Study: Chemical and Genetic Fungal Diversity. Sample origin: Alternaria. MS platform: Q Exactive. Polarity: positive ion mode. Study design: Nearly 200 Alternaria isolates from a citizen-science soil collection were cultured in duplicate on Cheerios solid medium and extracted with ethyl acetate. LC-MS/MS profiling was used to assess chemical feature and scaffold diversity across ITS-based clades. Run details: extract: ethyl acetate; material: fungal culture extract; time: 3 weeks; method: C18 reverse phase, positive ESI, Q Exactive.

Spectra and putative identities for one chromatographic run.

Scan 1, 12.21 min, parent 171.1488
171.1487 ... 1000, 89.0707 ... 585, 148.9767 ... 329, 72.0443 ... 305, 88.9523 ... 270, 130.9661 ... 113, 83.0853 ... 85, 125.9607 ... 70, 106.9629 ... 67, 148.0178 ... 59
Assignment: Composition C9H19N2O+; not identified further.
Ranked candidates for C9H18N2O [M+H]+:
- 3-Cyclohexyl-1,1-dimethylurea, CN(C)C(=O)NC1CCCCC1 (0.19)
- none of these (0.81)
Annotated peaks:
- 72.0443 C3H6NO+ loss of C6H13N
- 83.0853 C6H11+ loss of C3H8N2O
- 89.0707 C3H9N2O+ loss of C6H10
- 171.1487 precursor

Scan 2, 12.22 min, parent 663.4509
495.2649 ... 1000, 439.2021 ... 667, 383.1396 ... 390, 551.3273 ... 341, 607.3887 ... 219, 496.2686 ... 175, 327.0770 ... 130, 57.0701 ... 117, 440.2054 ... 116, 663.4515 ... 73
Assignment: C42H63O4P, seen as [M+H]+. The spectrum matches Tris(2,4-di-tert-butylphenyl)phosphate, CC(C)(C)c1ccc(OP(=O)(Oc2ccc(C(C)(C)C)cc2C(C)(C)C)Oc2ccc(C(C)(C)C)cc2C(C)(C)C)c(C(C)(C)C)c1 (MSI level 2).
Annotated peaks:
- 327.0770 C18H16O4P+
- 383.1396 C22H24O4P+
- 439.2021 C26H32O4P+
- 495.2649 C30H40O4P+
- 551.3273 C34H48O4P+
- 607.3887 C38H56O4P+ loss of C4H8
- 663.4515 precursor

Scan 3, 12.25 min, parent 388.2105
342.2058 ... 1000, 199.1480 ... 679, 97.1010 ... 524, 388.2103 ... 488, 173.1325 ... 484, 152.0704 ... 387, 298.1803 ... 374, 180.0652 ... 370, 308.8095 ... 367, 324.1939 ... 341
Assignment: C22H30NO5+; most likely C22H29NO5 as [M+H]+. No structure assigned.
Annotated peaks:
- 97.1010 C7H13+
- 152.0704 C8H10NO2+
- 173.1325 C13H17+
- 180.0652 C9H10NO3+
- 199.1480 C15H19+
- 298.1803 C19H24NO2+ loss of C3H6O3
- 324.1939 C21H26NO2+ loss of CH2O2 + H2O
- 342.2058 C21H28NO3+ loss of CH2O2
- 388.2103 precursor

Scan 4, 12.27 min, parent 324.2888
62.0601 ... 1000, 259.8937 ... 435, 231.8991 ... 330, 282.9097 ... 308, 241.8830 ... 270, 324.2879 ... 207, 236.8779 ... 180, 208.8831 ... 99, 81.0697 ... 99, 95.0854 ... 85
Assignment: N-acylethanolamine; NAE 18:2; C20H37NO2; [M+H]+.
Annotated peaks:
- 62.0601 C2H8NO+
- 81.0697 C6H9+
- 95.0854 C7H11+
- 324.2879 precursor

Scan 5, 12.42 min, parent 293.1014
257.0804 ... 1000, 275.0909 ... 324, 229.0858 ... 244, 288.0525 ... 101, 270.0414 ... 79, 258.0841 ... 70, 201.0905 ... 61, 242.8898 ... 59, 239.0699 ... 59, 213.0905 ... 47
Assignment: [M+H]+ of C15H16O6. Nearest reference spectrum Altenuene, COc1cc(O)c2c(c1)C1=CC(O)C(O)CC1(C)OC2=O; the fit is partial, so an isomer is as likely. Class: Organoheterocyclic compounds / Benzopyrans.
Annotated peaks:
- 201.0905 C13H13O2+ loss of C2H4O4
- 213.0905 C14H13O2+ loss of CH4O4
- 229.0858 C14H13O3+ loss of CH2O2 + H2O
- 239.0699 C15H11O3+ loss of 3 H2O
- 257.0804 C15H13O4+ loss of 2 H2O
- 275.0909 C15H15O5+ loss of H2O

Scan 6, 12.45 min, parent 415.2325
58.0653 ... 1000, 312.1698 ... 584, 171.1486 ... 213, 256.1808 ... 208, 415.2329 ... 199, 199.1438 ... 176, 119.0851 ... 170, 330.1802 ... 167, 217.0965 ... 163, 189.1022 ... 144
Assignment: [M+H]+ of C22H30N4O4. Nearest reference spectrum Tentoxin, CC1C(=O)NC(CC(C)C)C(=O)N(C)C(=Cc2ccccc2)C(=O)NCC(=O)N1C; the fit is partial, so an isomer is as likely. Class: Organic acids and derivatives / Carboxylic acids and derivatives.
Annotated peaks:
- 58.0653 C3H8N+
- 171.1486 C9H19N2O+
- 189.1022 C11H13N2O+
- 199.1438 C10H19N2O2+
- 217.0965 C12H13N2O2+
- 256.1808 C16H22N3+
- 312.1698 C18H22N3O2+
- 330.1802 C18H24N3O3+ loss of C4H7NO
- 415.2329 precursor

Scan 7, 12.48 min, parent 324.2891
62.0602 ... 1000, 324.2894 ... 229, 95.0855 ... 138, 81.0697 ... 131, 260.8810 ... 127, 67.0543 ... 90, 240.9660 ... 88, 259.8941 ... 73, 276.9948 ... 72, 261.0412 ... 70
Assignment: Level 3: NAE 18:2 | C20H37NO2 | [M+H]+.
Annotated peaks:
- 62.0602 C2H8NO+
- 67.0543 C5H7+
- 81.0697 C6H9+
- 95.0855 C7H11+
- 324.2894 precursor

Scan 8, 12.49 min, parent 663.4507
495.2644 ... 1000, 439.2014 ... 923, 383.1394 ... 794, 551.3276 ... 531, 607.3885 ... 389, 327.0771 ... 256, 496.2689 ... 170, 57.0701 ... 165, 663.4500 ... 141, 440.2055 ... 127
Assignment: C42H63O4P, seen as [M+H]+. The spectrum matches Tris(2,4-di-tert-butylphenyl)phosphate, CC(C)(C)c1ccc(OP(=O)(Oc2ccc(C(C)(C)C)cc2C(C)(C)C)Oc2ccc(C(C)(C)C)cc2C(C)(C)C)c(C(C)(C)C)c1 (MSI level 2). Belongs to Organic acids and derivatives / Organic phosphoric acids and derivatives.
Annotated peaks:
- 327.0771 C18H16O4P+
- 383.1394 C22H24O4P+
- 439.2014 C26H32O4P+
- 495.2644 C30H40O4P+
- 551.3276 C34H48O4P+
- 607.3885 C38H56O4P+ loss of C4H8
- 663.4500 precursor
